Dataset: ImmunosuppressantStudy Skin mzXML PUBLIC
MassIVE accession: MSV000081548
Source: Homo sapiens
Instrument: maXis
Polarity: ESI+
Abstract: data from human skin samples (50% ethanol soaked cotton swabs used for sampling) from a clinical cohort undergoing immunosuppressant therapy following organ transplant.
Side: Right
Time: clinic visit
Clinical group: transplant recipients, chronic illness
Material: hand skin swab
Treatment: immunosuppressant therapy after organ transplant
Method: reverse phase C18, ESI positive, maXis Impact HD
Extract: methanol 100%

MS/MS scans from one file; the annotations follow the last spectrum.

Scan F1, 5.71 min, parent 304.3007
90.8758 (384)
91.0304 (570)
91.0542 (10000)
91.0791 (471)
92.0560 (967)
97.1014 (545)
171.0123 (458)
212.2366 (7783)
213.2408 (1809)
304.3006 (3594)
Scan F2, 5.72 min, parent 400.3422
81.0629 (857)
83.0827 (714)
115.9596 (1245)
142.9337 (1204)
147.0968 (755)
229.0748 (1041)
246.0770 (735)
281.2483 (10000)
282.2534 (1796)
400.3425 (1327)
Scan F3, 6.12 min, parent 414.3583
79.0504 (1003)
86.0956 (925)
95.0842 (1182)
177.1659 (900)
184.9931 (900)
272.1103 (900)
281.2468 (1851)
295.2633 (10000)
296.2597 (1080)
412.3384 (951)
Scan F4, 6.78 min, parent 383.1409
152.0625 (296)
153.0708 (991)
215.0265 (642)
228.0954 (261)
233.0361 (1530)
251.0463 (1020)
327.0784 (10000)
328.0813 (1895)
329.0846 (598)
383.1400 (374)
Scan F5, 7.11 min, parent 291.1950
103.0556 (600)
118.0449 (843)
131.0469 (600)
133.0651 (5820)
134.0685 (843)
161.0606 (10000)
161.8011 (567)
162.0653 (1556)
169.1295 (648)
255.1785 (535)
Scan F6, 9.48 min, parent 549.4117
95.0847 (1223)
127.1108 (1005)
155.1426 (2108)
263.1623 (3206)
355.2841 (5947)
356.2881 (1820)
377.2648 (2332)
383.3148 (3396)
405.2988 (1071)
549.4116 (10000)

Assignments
F1 (304.3007): Benzododecinium, CCCCCCCCCCCC[N+](C)(C)Cc1ccccc1 or a close isomer (C21H38N, [M]+). Class: Benzene and substituted derivatives.
Ranked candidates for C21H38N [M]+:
0.94 Benzododecinium, CCCCCCCCCCCC[N+](C)(C)Cc1ccccc1
0.06 none of these
Peaks:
304.3006: C21H38N+ (precursor)
212.2366: C14H30N+
97.1014: C7H13+
91.0542: C7H7+
F2 (400.3422): Composition C23H46NO4+; not identified further.
Ranked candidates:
0.22 2-[(3S)-3-acetyloxyhexadecanoyl]oxyethyl-trimethylazanium, CCCCCCCCCCCCCC(CC(=O)OCC[N+](C)(C)C)OC(C)=O as [M]+
0.04 5-[(Z)-octadec-9-enoyl]oxypentanoic acid, CCCCCCCCC=CCCCCCCCC(=O)OCCCCC(=O)O as [M+NH4]+
0.74 none of these
Peaks:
400.3425: C23H46NO4+ (precursor)
281.2483: C18H33O2+
F3 (414.3583): Composition C24H48NO4+; not identified further.
Peaks:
296.2597: C18H34NO2+
295.2633: C19H35O2+
281.2468: C18H33O2+
86.0956: C5H12N+
F4 (383.1409): Ion C22H24O4P+, likely [M+H]+ of C22H23O4P; structure open.
Ranked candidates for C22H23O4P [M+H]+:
0.33 (2-tert-butylphenyl) diphenyl phosphate, CC(C)(C)c1ccccc1OP(=O)(Oc1ccccc1)Oc1ccccc1
0.14 (4-tert-butylphenyl) diphenyl phosphate, CC(C)(C)c1ccc(OP(=O)(Oc2ccccc2)Oc2ccccc2)cc1
0.06 (4-butan-2-ylphenyl) diphenyl phosphate, CCC(C)c1ccc(OP(=O)(Oc2ccccc2)Oc2ccccc2)cc1
0.03 bis(2-ethylphenyl) phenyl phosphate, CCc1ccccc1OP(=O)(Oc1ccccc1)Oc1ccccc1CC
0.44 none of these
Peaks:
383.1400: C22H24O4P+ (precursor)
327.0784: C18H16O4P+
251.0463: C12H12O4P+
233.0361: C12H10O3P+
153.0708: C12H9+
F5 (291.1950): Ion formula probably C18H27O3+. This ion alone may not settle the call.
Peaks:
161.0606: C10H9O2+
133.0651: C9H9O+
F6 (549.4117): Ion C31H58NaO6+, likely [M+Na]+ of C31H58O6; structure open. Class: Glycerolipids.
Peaks:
549.4116: C31H58NaO6+ (precursor)
405.2988: C23H42NaO4+
377.2648: C21H38NaO4+
263.1623: C14H24NaO3+
155.1426: C10H19O+
127.1108: C8H15O+
95.0847: C7H11+
